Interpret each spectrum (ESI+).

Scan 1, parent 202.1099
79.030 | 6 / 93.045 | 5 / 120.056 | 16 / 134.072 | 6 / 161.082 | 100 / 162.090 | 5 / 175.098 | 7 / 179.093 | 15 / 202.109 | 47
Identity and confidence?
Composition C10H12N5+; not identified further. (p = 0.99). RT = 80.1 min.
Peak assignments: 79.030 C4H3N2+; 93.045 C5H5N2+; 120.056 C6H6N3+ loss of C4H6N2; 134.072 C7H8N3+ loss of C3H4N2; 161.082 C8H9N4+ loss of C2H3N; 175.098 C9H11N4+ loss of HCN; 202.109 C10H12N5+ precursor

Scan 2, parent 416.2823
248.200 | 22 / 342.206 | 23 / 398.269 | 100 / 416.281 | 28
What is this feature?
Ion C25H38NO4+, likely [M+H]+ of C25H37NO4; structure open. (p = 0.98). RT = 80.1 min.
Peak assignments: 248.200 C16H26NO+; 342.206 C21H28NO3+ loss of C4H10O; 398.269 C25H36NO3+ loss of H2O; 416.281 C25H38NO4+ precursor
Possible structures for C25H37NO4 [M+H]+ (probability): Salmeterol, OCc1cc(C(O)CNCCCCCCOCCCCc2ccccc2)ccc1O 0.11; not listed 0.89

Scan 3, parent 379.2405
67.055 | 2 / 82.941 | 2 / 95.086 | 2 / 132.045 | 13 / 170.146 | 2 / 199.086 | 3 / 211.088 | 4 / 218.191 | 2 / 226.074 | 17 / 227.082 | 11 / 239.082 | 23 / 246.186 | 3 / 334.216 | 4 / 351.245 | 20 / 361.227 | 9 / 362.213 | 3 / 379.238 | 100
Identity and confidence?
Composition C24H31N2O2+; not identified further. (p = 0.99). RT = 80.2 min.
Peak assignments: 67.055 C5H7+; 95.086 C7H11+; 132.045 C8H6NO+; 199.086 C12H11N2O+; 211.088 C13H11N2O+; 218.191 C15H24N+; 226.074 C13H10N2O2+•; 227.082 C13H11N2O2+; 239.082 C14H11N2O2+; 246.186 C16H24NO+; 334.216 C23H28NO+ loss of CH3NO; 351.245 C23H31N2O+ loss of CO; 361.227 C24H29N2O+ loss of H2O; 362.213 C24H28NO2+ loss of NH3; 379.238 C24H31N2O2+ precursor

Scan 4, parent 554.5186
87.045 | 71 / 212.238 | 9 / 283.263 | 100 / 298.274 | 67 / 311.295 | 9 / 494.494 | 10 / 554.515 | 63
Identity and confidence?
Composition C34H68NO4+; not identified further. Likely class: Fatty Acyls. (p = 0.94). RT = 80.3 min.
Peak assignments: 87.045 C4H7O2+; 212.238 C14H30N+; 283.263 C18H35O2+; 298.274 C18H36NO2+; 311.295 C20H39O2+; 494.494 C32H64NO2+ loss of C2H4O2; 554.515 C34H68NO4+ precursor

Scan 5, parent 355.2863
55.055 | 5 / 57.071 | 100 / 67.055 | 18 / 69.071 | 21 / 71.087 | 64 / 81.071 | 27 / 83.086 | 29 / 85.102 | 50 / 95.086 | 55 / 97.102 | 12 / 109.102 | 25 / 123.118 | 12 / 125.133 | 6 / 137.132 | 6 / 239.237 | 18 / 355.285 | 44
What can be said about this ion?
Composition C21H39O4+; not identified further. (p = 1.00). RT = 80.4 min.
Peak assignments: 55.055 C4H7+; 57.071 C4H9+; 67.055 C5H7+; 69.071 C5H9+; 71.087 C5H11+; 81.071 C6H9+; 83.086 C6H11+; 85.102 C6H13+; 95.086 C7H11+; 97.102 C7H13+; 109.102 C8H13+; 123.118 C9H15+; 125.133 C9H17+; 137.132 C10H17+; 239.237 C16H31O+; 355.285 C21H39O4+ precursor

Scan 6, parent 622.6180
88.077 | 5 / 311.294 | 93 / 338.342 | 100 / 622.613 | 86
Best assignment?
Composition C40H80NO3+; not identified further. Likely class: Fatty Acyls. (p = 1.00). RT = 80.6 min.
Peak assignments: 88.077 C4H10NO+; 311.294 C20H39O2+; 338.342 C22H44NO+; 622.613 C40H80NO3+ precursor

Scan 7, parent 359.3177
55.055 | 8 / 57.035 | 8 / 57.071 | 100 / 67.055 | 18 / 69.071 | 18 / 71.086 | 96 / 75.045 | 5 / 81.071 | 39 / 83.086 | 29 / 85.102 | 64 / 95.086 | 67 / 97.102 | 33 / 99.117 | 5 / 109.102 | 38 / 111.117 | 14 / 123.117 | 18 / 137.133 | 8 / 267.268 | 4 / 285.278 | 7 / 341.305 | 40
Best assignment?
Lipid MG 18:0 (C21H42O4, [M+H]+), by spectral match. Belongs to monoacylglycerol. RT = 80.6 min.
Peak assignments: 55.055 C4H7+; 57.035 C3H5O+; 57.071 C4H9+; 67.055 C5H7+; 69.071 C5H9+; 71.086 C5H11+; 75.045 C3H7O2+; 81.071 C6H9+; 83.086 C6H11+; 85.102 C6H13+; 95.086 C7H11+; 97.102 C7H13+; 99.117 C7H15+; 109.102 C8H13+; 111.117 C8H15+; 123.117 C9H15+; 137.133 C10H17+; 285.278 C18H37O2+ loss of C3H6O2; 341.305 C21H41O3+ loss of H2O

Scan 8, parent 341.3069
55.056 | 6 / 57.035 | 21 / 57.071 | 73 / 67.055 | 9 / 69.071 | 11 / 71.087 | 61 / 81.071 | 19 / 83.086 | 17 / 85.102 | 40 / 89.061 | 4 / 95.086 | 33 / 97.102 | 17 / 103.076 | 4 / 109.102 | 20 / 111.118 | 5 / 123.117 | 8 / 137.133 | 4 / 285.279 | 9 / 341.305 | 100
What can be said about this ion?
Composition C21H41O3+; not identified further. Likely class: Glycerolipids. (p = 1.00). RT = 80.6 min.
Peak assignments: 57.035 C3H5O+; 57.071 C4H9+; 67.055 C5H7+; 69.071 C5H9+; 71.087 C5H11+; 81.071 C6H9+; 83.086 C6H11+; 85.102 C6H13+; 95.086 C7H11+; 97.102 C7H13+; 103.076 C5H11O2+; 109.102 C8H13+; 111.118 C8H15+; 123.117 C9H15+; 137.133 C10H17+; 285.279 C18H37O2+ loss of C3H4O; 341.305 C21H41O3+ precursor

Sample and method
Species: Streptomyces coelicolor
Mass spectrometer: Diones UltiMate 3000
Preparation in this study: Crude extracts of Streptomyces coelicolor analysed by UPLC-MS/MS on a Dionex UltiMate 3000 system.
Data set: Streptomyces data August 2019
Repository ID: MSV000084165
